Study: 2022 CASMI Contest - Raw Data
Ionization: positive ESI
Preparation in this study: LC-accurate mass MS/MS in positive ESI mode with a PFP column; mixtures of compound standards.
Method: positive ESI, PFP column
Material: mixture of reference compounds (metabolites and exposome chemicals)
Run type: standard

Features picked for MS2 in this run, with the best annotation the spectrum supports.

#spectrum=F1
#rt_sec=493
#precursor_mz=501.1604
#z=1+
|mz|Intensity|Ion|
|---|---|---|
|115.0542|668|C9H7+|
|116.0620|999|C9H8+•|
|117.0570|69||
|118.0650|178||
|120.0808|65|C8H10N+|
|125.0150|54|C7H6Cl+ chlorobenzyl|
|143.0598|81|C9H7N2+|
|147.0912|37|C9H11N2+|
|151.0307|403|C9H8Cl+ from *CC=Cc1ccc(Cl)cc1|
|180.0570|52|C10H11ClN+ from *N(C)CC=Cc1ccc(Cl)cc1|
Result: C26H29ClN2O4S, [M+H]+, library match (level 2). SMILES COc1ccc(S(=O)(=O)N(CCO)c2ccccc2CN(C)CC=Cc2ccc(Cl)cc2)cc1

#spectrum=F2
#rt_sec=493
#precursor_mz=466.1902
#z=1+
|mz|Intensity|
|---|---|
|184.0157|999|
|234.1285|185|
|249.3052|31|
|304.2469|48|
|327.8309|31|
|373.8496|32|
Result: Cisapride, COc1cc(N)c(Cl)cc1C(=O)NC1CCN(CCCOc2ccc(F)cc2)CC1OC or a close isomer (C23H29ClFN3O4, [M+H]+).
Ranked candidates for C23H29ClFN3O4 [M+H]+: Cisapride, COc1cc(N)c(Cl)cc1C(=O)NC1CCN(CCCOc2ccc(F)cc2)CC1OC, p=41%; none of these, p=59%

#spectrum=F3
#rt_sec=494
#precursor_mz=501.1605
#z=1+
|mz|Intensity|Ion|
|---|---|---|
|115.0542|217|C9H7+|
|116.0620|222|C9H8+•|
|118.0651|52||
|132.0807|42|C9H10N+|
|147.0915|36|C9H11N2+|
|148.0756|77|C9H10NO+|
|149.0833|44|C6H14ClN2+|
|151.0308|999|C9H8Cl+ from *CC=Cc1ccc(Cl)cc1|
|180.0571|102|C10H11ClN+ from *N(C)CC=Cc1ccc(Cl)cc1|
Result: C26H29ClN2O4S, [M+H]+, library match (level 2). SMILES COc1ccc(S(=O)(=O)N(CCO)c2ccccc2CN(C)CC=Cc2ccc(Cl)cc2)cc1

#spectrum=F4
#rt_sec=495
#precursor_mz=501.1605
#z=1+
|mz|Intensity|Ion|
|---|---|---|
|115.0542|204|C9H7+|
|116.0620|232|C9H8+•|
|118.0651|59||
|132.0808|42|C9H10N+|
|147.0920|36|C9H11N2+|
|148.0757|83|C9H10NO+|
|149.0837|45|C6H14ClN2+|
|151.0308|999|C9H8Cl+ from *CC=Cc1ccc(Cl)cc1|
|180.0573|113|C10H11ClN+ from *N(C)CC=Cc1ccc(Cl)cc1|
|215.1310|32||
Result: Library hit: COc1ccc(S(=O)(=O)N(CCO)c2ccccc2CN(C)CC=Cc2ccc(Cl)cc2)cc1; C26H29ClN2O4S; [M+H]+.

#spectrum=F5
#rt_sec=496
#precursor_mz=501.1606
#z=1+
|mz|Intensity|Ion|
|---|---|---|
|115.0542|648|C9H7+|
|116.0620|999|C9H8+•|
|117.0573|49||
|118.0650|188||
|120.0808|55|C8H10N+|
|125.0152|72|C7H6Cl+ chlorobenzyl|
|143.0605|71|C9H7N2+|
|151.0308|437|C9H8Cl+ from *CC=Cc1ccc(Cl)cc1|
|180.0570|52|C10H11ClN+ from *N(C)CC=Cc1ccc(Cl)cc1|
|215.1369|45||
Result: Level 2: C26H29ClN2O4S | [M+H]+ | COc1ccc(S(=O)(=O)N(CCO)c2ccccc2CN(C)CC=Cc2ccc(Cl)cc2)cc1

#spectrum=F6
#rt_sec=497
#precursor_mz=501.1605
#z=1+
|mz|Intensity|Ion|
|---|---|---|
|115.0542|216|C9H7+|
|116.0620|239|C9H8+•|
|118.0648|56||
|132.0805|32|C9H10N+|
|147.0915|39|C9H11N2+|
|148.0754|85|C9H10NO+|
|149.0832|35|C6H14ClN2+|
|151.0308|999|C9H8Cl+ from *CC=Cc1ccc(Cl)cc1|
|180.0573|102|C10H11ClN+ from *N(C)CC=Cc1ccc(Cl)cc1|
|215.1291|54||
Result: [M+H]+ of C26H29ClN2O4S; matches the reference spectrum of COc1ccc(S(=O)(=O)N(CCO)c2ccccc2CN(C)CC=Cc2ccc(Cl)cc2)cc1.

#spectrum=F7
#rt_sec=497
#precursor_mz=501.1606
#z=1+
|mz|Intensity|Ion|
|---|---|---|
|115.0542|624|C9H7+|
|116.0619|999|C9H8+•|
|117.0576|40||
|118.0650|222||
|125.0153|47|C7H6Cl+ chlorobenzyl|
|130.0650|46|C9H8N+|
|143.0603|55|C9H7N2+|
|151.0309|440|C9H8Cl+ from *CC=Cc1ccc(Cl)cc1|
|180.0571|48|C10H11ClN+ from *N(C)CC=Cc1ccc(Cl)cc1|
|215.1290|105||
Result: Level 2: C26H29ClN2O4S | [M+H]+ | COc1ccc(S(=O)(=O)N(CCO)c2ccccc2CN(C)CC=Cc2ccc(Cl)cc2)cc1

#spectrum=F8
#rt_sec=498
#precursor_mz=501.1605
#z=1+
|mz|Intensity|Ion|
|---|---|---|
|115.0542|245|C9H7+|
|116.0621|239|C9H8+•|
|147.0915|52|C9H11N2+|
|148.0756|80|C9H10NO+|
|151.0308|999|C9H8Cl+ from *CC=Cc1ccc(Cl)cc1|
|180.0572|87|C10H11ClN+ from *N(C)CC=Cc1ccc(Cl)cc1|
Result: Level 2: C26H29ClN2O4S | [M+H]+ | COc1ccc(S(=O)(=O)N(CCO)c2ccccc2CN(C)CC=Cc2ccc(Cl)cc2)cc1

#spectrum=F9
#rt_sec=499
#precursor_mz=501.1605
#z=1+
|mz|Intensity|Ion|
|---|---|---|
|115.0543|594|C9H7+|
|116.0620|999|C9H8+•|
|117.0572|46||
|118.0650|217||
|120.0808|44|C8H10N+|
|125.0154|91|C7H6Cl+ chlorobenzyl|
|143.0602|39|C9H7N2+|
|151.0309|439|C9H8Cl+ from *CC=Cc1ccc(Cl)cc1|
|180.0582|36|C10H11ClN+ from *N(C)CC=Cc1ccc(Cl)cc1|
Result: C26H29ClN2O4S, [M+H]+, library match (level 2). SMILES COc1ccc(S(=O)(=O)N(CCO)c2ccccc2CN(C)CC=Cc2ccc(Cl)cc2)cc1

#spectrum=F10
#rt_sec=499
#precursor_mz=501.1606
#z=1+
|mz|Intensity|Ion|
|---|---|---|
|115.0542|216|C9H7+|
|116.0621|231|C9H8+•|
|118.0649|70||
|132.0808|64|C9H10N+|
|148.0756|108|C9H10NO+|
|149.0836|37|C6H14ClN2+|
|151.0308|999|C9H8Cl+ from *CC=Cc1ccc(Cl)cc1|
|180.0570|92|C10H11ClN+ from *N(C)CC=Cc1ccc(Cl)cc1|
Result: [M+H]+ of C26H29ClN2O4S; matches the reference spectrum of COc1ccc(S(=O)(=O)N(CCO)c2ccccc2CN(C)CC=Cc2ccc(Cl)cc2)cc1.

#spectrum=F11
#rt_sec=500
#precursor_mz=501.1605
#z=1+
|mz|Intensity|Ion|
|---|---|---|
|115.0541|662|C9H7+|
|116.0619|999|C9H8+•|
|118.0650|203||
|133.0642|37|C9H9O+|
|148.0745|45||
|151.0309|447|C9H8Cl+|
|220.0764|43||
|275.9938|33||
|387.1080|32||
|464.6757|36||
Result: Level 3: C26H29ClN2O4S | [M+H]+ | COc1ccc(S(=O)(=O)N(CCO)c2ccccc2CN(C)CC=Cc2ccc(Cl)cc2)cc1 or isomer

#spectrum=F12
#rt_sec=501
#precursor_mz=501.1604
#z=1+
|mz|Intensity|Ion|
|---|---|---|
|115.0540|170|C9H7+|
|116.0617|164|C9H8+•|
|118.0654|32||
|148.0761|47|C9H10NO+|
|149.0835|31|C6H14ClN2+|
|151.0308|999|C9H8Cl+ from *CC=Cc1ccc(Cl)cc1|
|180.0573|53|C10H11ClN+ from *N(C)CC=Cc1ccc(Cl)cc1|
Result: Level 2: C26H29ClN2O4S | [M+H]+ | COc1ccc(S(=O)(=O)N(CCO)c2ccccc2CN(C)CC=Cc2ccc(Cl)cc2)cc1

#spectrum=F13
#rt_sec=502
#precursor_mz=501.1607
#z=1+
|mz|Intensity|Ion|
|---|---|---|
|79.9651|40||
|115.0543|595|C9H7+|
|116.0618|999|C9H8+•|
|117.0572|52||
|118.0647|188||
|151.0307|414|C9H8Cl+|
Result: [M+H]+ of C26H29ClN2O4S; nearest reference COc1ccc(S(=O)(=O)N(CCO)c2ccccc2CN(C)CC=Cc2ccc(Cl)cc2)cc1, or a close isomer.

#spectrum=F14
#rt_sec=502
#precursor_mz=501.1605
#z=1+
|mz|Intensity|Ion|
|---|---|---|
|115.0547|34|C9H7+|
|116.0621|31||
|148.0761|46|C9H10NO+|
|151.0308|999|C9H8Cl+|
|178.1110|35||
|180.0577|109|C10H11ClN+|
|215.2684|185||
|304.2416|44||
Result: Level 3: C26H29ClN2O4S | [M+H]+ | COc1ccc(S(=O)(=O)N(CCO)c2ccccc2CN(C)CC=Cc2ccc(Cl)cc2)cc1 or isomer

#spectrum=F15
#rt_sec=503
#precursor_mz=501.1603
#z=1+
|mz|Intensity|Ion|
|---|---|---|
|105.1126|40||
|115.0541|271|C9H7+|
|116.0622|270|C9H8+•|
|147.0924|47|C9H11N2+|
|148.0759|47|C9H10NO+|
|151.0310|999|C9H8Cl+ from *CC=Cc1ccc(Cl)cc1|
|180.0582|73|C10H11ClN+ from *N(C)CC=Cc1ccc(Cl)cc1|
|220.0757|54||
|470.9394|42||
Result: [M+H]+ of C26H29ClN2O4S; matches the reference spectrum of COc1ccc(S(=O)(=O)N(CCO)c2ccccc2CN(C)CC=Cc2ccc(Cl)cc2)cc1.
